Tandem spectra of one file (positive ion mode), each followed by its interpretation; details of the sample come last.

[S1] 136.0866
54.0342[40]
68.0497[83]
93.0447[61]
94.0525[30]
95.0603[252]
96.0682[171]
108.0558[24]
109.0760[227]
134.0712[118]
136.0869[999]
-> Ion formula C7H10N3+; adduct and structure open. RT = 571 s.
Fragment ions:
54.0342: C3H4N+
68.0497: C4H6N+
93.0447: C5H5N2+
94.0525: C5H6N2+•
95.0603: C5H7N2+
108.0558: C5H6N3+
109.0760: C6H9N2+
136.0869: precursor

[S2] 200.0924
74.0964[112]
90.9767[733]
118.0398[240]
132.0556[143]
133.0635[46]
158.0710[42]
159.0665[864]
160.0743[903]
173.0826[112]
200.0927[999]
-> Ion formula C10H10N5+; adduct and structure open. RT = 575 s.
Fragment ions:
118.0398: C6H4N3+
132.0556: C7H6N3+
158.0710: C9H8N3+
159.0665: C8H7N4+
160.0743: C8H8N4+•
173.0826: C9H9N4+
200.0927: precursor

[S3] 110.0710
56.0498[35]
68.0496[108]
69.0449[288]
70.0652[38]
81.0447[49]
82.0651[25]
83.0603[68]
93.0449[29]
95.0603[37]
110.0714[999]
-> Ion formula C5H8N3+; adduct and structure open. RT = 571 s.
Fragment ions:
56.0498: C3H6N+
68.0496: C4H6N+
69.0449: C3H5N2+
70.0652: C4H8N+
81.0447: C4H5N2+
83.0603: C4H7N2+
93.0449: C5H5N2+
110.0714: precursor

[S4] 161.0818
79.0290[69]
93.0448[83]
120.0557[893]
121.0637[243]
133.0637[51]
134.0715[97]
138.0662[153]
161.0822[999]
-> Ion formula C8H9N4+; adduct and structure open. RT = 571 s.
Fragment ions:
79.0290: C4H3N2+
93.0448: C5H5N2+
120.0557: C6H6N3+
121.0637: C6H7N3+•
134.0715: C7H8N3+
161.0822: precursor

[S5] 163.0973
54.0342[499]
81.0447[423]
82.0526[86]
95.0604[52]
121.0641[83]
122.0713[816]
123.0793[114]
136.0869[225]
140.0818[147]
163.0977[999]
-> Ion formula C8H11N4+; adduct and structure open. RT = 558 s.
Fragment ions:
54.0342: C3H4N+
81.0447: C4H5N2+
95.0604: C5H7N2+
121.0641: C6H7N3+•
122.0713: C6H8N3+
123.0793: C6H9N3+•
136.0869: C7H10N3+
163.0977: precursor

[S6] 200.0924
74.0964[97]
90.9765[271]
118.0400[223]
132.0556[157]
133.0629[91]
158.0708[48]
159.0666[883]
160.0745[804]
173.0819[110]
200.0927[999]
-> Ion formula C10H10N5+; adduct and structure open. RT = 561 s.
Fragment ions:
118.0400: C6H4N3+
132.0556: C7H6N3+
133.0629: C7H7N3+•
158.0708: C9H8N3+
159.0666: C8H7N4+
160.0745: C8H8N4+•
173.0819: C9H9N4+
200.0927: precursor

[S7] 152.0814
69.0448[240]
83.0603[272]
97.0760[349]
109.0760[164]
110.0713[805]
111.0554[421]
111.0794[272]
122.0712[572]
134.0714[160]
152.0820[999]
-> Ion formula C7H10N3O+; adduct and structure open. RT = 565 s.
Fragment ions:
69.0448: C3H5N2+
83.0603: C4H7N2+
97.0760: C5H9N2+
109.0760: C6H9N2+
110.0713: C5H8N3+
111.0554: C5H7N2O+
122.0712: C6H8N3+
134.0714: C7H8N3+
152.0820: precursor

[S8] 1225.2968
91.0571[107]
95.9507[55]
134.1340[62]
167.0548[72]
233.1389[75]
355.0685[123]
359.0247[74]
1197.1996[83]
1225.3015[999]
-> Unassigned. RT = 560 s

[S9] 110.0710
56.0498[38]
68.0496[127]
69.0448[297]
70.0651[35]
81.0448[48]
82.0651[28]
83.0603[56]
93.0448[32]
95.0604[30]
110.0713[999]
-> Ion formula C5H8N3+; adduct and structure open. RT = 565 s.
Fragment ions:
56.0498: C3H6N+
68.0496: C4H6N+
69.0448: C3H5N2+
70.0651: C4H8N+
81.0448: C4H5N2+
83.0603: C4H7N2+
93.0448: C5H5N2+
110.0713: precursor

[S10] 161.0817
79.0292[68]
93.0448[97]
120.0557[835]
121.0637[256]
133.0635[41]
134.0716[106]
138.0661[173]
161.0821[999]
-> Ion formula C8H9N4+; adduct and structure open. RT = 558 s.
Fragment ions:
79.0292: C4H3N2+
93.0448: C5H5N2+
120.0557: C6H6N3+
121.0637: C6H7N3+•
134.0716: C7H8N3+
161.0821: precursor

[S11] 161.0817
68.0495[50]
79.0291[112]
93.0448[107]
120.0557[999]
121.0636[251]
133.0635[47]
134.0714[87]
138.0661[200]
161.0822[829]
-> Ion formula C8H9N4+; adduct and structure open. RT = 564 s.
Fragment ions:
68.0495: C4H6N+
79.0291: C4H3N2+
93.0448: C5H5N2+
120.0557: C6H6N3+
121.0636: C6H7N3+•
134.0714: C7H8N3+
161.0822: precursor

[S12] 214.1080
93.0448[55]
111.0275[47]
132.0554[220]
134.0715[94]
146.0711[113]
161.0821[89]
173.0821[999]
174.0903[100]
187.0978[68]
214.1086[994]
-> Ion formula C11H12N5+; adduct and structure open. RT = 563 s.
Fragment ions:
93.0448: C5H5N2+
132.0554: C7H6N3+
134.0715: C7H8N3+
146.0711: C8H8N3+
161.0821: C8H9N4+
173.0821: C9H9N4+
174.0903: C9H10N4+•
187.0978: C10H11N4+
214.1086: precursor

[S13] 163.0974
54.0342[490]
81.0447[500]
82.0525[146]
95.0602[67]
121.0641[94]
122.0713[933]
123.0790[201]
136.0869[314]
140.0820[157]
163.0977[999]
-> Ion formula C8H11N4+; adduct and structure open. RT = 577 s.
Fragment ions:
54.0342: C3H4N+
81.0447: C4H5N2+
95.0602: C5H7N2+
121.0641: C6H7N3+•
122.0713: C6H8N3+
123.0790: C6H9N3+•
136.0869: C7H10N3+
163.0977: precursor

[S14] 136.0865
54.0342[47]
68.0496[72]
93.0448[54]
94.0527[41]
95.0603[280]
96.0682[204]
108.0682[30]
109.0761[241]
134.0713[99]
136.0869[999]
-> Ion formula C7H10N3+; adduct and structure open. RT = 566 s.
Fragment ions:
54.0342: C3H4N+
68.0496: C4H6N+
93.0448: C5H5N2+
94.0527: C5H6N2+•
95.0603: C5H7N2+
108.0682: C6H8N2+•
109.0761: C6H9N2+
136.0869: precursor

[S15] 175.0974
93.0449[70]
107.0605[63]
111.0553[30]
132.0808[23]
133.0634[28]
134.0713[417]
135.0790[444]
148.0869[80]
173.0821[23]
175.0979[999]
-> Ion formula C9H11N4+; adduct and structure open. RT = 561 s.
Fragment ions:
93.0449: C5H5N2+
107.0605: C6H7N2+
134.0713: C7H8N3+
135.0790: C7H9N3+•
148.0869: C8H10N3+
175.0979: precursor

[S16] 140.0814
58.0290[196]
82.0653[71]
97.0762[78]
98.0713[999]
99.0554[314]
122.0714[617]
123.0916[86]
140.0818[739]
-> Ion formula C6H10N3O+; adduct and structure open. Class: Organonitrogen compounds. RT = 572 s.
Fragment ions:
58.0290: C2H4NO+
82.0653: C5H8N+
97.0762: C5H9N2+
98.0713: C4H8N3+
99.0554: C4H7N2O+
122.0714: C6H8N3+
140.0818: precursor

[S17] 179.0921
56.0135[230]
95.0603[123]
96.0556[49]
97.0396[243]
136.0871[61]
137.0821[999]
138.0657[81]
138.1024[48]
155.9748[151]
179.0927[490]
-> Ion formula probably C8H11N4O+. RT = 562 s.
Fragment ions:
56.0135: C2H2NO+
95.0603: C5H7N2+
96.0556: C4H6N3+
97.0396: C4H5N2O+
136.0871: C7H10N3+
137.0821: C6H9N4+
138.0657: C6H8N3O+
179.0927: precursor

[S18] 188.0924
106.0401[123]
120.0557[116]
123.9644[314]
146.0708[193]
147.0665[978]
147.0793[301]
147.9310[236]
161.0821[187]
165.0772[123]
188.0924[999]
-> Ion formula C9H10N5+; adduct and structure open. RT = 564 s.
Fragment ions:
106.0401: C5H4N3+
120.0557: C6H6N3+
146.0708: C8H8N3+
147.0665: C7H7N4+
147.0793: C8H9N3+•
161.0821: C8H9N4+
188.0924: precursor

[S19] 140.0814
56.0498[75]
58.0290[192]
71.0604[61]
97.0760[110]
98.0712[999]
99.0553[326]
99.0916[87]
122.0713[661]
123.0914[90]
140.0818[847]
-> Ion formula C6H10N3O+; adduct and structure open. RT = 562 s.
Fragment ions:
56.0498: C3H6N+
58.0290: C2H4NO+
71.0604: C3H7N2+
97.0760: C5H9N2+
98.0712: C4H8N3+
99.0553: C4H7N2O+
122.0713: C6H8N3+
140.0818: precursor

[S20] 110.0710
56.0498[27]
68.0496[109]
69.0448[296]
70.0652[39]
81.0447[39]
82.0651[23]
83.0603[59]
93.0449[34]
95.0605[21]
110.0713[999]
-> Ion formula C5H8N3+; adduct and structure open. RT = 558 s.
Fragment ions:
56.0498: C3H6N+
68.0496: C4H6N+
69.0448: C3H5N2+
70.0652: C4H8N+
81.0447: C4H5N2+
83.0603: C4H7N2+
93.0449: C5H5N2+
110.0713: precursor

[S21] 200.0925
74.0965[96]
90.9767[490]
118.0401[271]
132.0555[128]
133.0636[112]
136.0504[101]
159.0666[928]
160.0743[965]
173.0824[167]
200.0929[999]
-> Ion formula C10H10N5+; adduct and structure open. RT = 568 s.
Fragment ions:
118.0401: C6H4N3+
132.0555: C7H6N3+
133.0636: C7H7N3+•
159.0666: C8H7N4+
160.0743: C8H8N4+•
173.0824: C9H9N4+
200.0929: precursor

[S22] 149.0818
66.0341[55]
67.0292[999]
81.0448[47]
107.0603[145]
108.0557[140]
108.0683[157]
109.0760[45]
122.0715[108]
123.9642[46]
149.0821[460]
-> Ion formula C7H9N4+; adduct and structure open. RT = 557 s.
Fragment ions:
66.0341: C4H4N+
67.0292: C3H3N2+
81.0448: C4H5N2+
107.0603: C6H7N2+
108.0557: C5H6N3+
108.0683: C6H8N2+•
109.0760: C6H9N2+
122.0715: C6H8N3+
149.0821: precursor

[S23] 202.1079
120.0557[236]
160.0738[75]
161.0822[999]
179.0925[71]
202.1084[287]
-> Ion formula C10H12N5+; adduct and structure open. RT = 575 s.
Fragment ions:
120.0557: C6H6N3+
161.0822: C8H9N4+
202.1084: precursor

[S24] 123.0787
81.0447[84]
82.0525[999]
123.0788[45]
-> Unassigned. RT = 576 s

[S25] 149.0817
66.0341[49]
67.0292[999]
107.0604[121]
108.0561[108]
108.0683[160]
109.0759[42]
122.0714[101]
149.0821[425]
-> Ion formula C7H9N4+; adduct and structure open. RT = 568 s.
Fragment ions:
66.0341: C4H4N+
67.0292: C3H3N2+
107.0604: C6H7N2+
108.0561: C5H6N3+
108.0683: C6H8N2+•
109.0759: C6H9N2+
122.0714: C6H8N3+
149.0821: precursor

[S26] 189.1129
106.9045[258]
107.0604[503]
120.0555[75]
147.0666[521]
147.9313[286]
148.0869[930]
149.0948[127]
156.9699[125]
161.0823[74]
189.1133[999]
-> Ion formula C10H13N4+; adduct and structure open. RT = 568 s.
Fragment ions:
107.0604: C6H7N2+
120.0555: C6H6N3+
147.0666: C7H7N4+
148.0869: C8H10N3+
149.0948: C8H11N3+•
161.0823: C8H9N4+
189.1133: precursor

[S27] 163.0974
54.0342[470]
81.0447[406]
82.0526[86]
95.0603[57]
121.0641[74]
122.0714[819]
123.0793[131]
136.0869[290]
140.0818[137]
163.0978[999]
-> Ion formula C8H11N4+; adduct and structure open. RT = 570 s.
Fragment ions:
54.0342: C3H4N+
81.0447: C4H5N2+
95.0603: C5H7N2+
122.0714: C6H8N3+
123.0793: C6H9N3+•
136.0869: C7H10N3+
163.0978: precursor

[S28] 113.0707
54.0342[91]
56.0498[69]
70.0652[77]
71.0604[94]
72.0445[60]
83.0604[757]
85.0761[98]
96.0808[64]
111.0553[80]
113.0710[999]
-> Ion formula C5H9N2O+; adduct and structure open. RT = 565 s.
Fragment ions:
54.0342: C3H4N+
56.0498: C3H6N+
70.0652: C4H8N+
71.0604: C3H7N2+
72.0445: C3H6NO+
83.0604: C4H7N2+
85.0761: C4H9N2+
113.0710: precursor

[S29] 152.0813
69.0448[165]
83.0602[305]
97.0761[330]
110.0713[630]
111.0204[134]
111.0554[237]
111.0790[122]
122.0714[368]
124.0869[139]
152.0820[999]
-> Ion formula C7H10N3O+; adduct and structure open. RT = 575 s.
Fragment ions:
69.0448: C3H5N2+
83.0602: C4H7N2+
97.0761: C5H9N2+
110.0713: C5H8N3+
111.0554: C5H7N2O+
122.0714: C6H8N3+
124.0869: C6H10N3+
152.0820: precursor

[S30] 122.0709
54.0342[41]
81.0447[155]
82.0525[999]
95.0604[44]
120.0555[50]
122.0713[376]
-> Ion formula C6H8N3+; adduct and structure open. RT = 573 s.
Fragment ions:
54.0342: C3H4N+
81.0447: C4H5N2+
95.0604: C5H7N2+
122.0713: precursor

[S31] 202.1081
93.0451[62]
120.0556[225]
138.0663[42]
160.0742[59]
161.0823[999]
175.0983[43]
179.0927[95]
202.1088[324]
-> Ion formula C10H12N5+; adduct and structure open. RT = 567 s.
Fragment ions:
93.0451: C5H5N2+
120.0556: C6H6N3+
161.0823: C8H9N4+
175.0983: C9H11N4+
202.1088: precursor

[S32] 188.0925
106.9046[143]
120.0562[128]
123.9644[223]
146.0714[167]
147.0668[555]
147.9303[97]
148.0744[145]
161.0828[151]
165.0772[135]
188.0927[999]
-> Ion formula C9H10N5+; adduct and structure open. RT = 558 s.
Fragment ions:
120.0562: C6H6N3+
146.0714: C8H8N3+
147.0668: C7H7N4+
148.0744: C7H8N4+•
161.0828: C8H9N4+
188.0927: precursor

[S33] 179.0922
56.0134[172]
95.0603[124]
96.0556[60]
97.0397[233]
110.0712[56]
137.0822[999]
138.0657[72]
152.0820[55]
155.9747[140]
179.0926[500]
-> Ion formula probably C8H11N4O+. RT = 568 s.
Fragment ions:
56.0134: C2H2NO+
95.0603: C5H7N2+
96.0556: C4H6N3+
97.0397: C4H5N2O+
110.0712: C5H8N3+
137.0822: C6H9N4+
138.0657: C6H8N3O+
152.0820: C7H10N3O+
179.0926: precursor

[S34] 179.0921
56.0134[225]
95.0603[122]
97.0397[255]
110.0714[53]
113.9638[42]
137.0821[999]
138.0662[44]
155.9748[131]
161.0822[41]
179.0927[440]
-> Ion formula probably C8H11N4O+. RT = 574 s.
Fragment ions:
56.0134: C2H2NO+
95.0603: C5H7N2+
97.0397: C4H5N2O+
110.0714: C5H8N3+
137.0821: C6H9N4+
138.0662: C6H8N3O+
161.0822: C8H9N4+
179.0927: precursor

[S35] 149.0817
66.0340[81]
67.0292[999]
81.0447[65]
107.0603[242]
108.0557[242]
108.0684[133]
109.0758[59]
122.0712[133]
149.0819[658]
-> Ion formula C7H9N4+; adduct and structure open. RT = 574 s.
Fragment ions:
66.0340: C4H4N+
67.0292: C3H3N2+
81.0447: C4H5N2+
107.0603: C6H7N2+
108.0557: C5H6N3+
108.0684: C6H8N2+•
109.0758: C6H9N2+
122.0712: C6H8N3+
149.0819: precursor

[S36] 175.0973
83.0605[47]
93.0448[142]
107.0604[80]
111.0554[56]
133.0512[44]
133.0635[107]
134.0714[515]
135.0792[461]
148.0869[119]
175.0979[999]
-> Ion formula C9H11N4+; adduct and structure open. RT = 567 s.
Fragment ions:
83.0605: C4H7N2+
93.0448: C5H5N2+
107.0604: C6H7N2+
133.0512: C6H5N4+
133.0635: C7H7N3+•
134.0714: C7H8N3+
135.0792: C7H9N3+•
148.0869: C8H10N3+
175.0979: precursor

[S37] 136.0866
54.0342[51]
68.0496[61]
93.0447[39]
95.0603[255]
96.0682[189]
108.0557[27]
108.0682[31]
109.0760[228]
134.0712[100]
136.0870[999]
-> Ion formula C7H10N3+; adduct and structure open. RT = 560 s.
Fragment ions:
54.0342: C3H4N+
68.0496: C4H6N+
93.0447: C5H5N2+
95.0603: C5H7N2+
108.0557: C5H6N3+
108.0682: C6H8N2+•
109.0760: C6H9N2+
136.0870: precursor

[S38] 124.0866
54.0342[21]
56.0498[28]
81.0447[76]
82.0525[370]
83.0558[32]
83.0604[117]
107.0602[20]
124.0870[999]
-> Ion formula C6H10N3+; adduct and structure open. RT = 568 s.
Fragment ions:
54.0342: C3H4N+
56.0498: C3H6N+
81.0447: C4H5N2+
83.0604: C4H7N2+
107.0602: C6H7N2+
124.0870: precursor

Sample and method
Sample origin: Ceratotherium simum
MS platform: Q Exactive
Study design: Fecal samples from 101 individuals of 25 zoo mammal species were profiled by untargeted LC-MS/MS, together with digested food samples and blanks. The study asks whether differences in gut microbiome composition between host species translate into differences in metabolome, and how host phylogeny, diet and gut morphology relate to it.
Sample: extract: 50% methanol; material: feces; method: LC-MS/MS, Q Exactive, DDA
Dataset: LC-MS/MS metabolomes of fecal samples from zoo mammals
Keywords: Feces
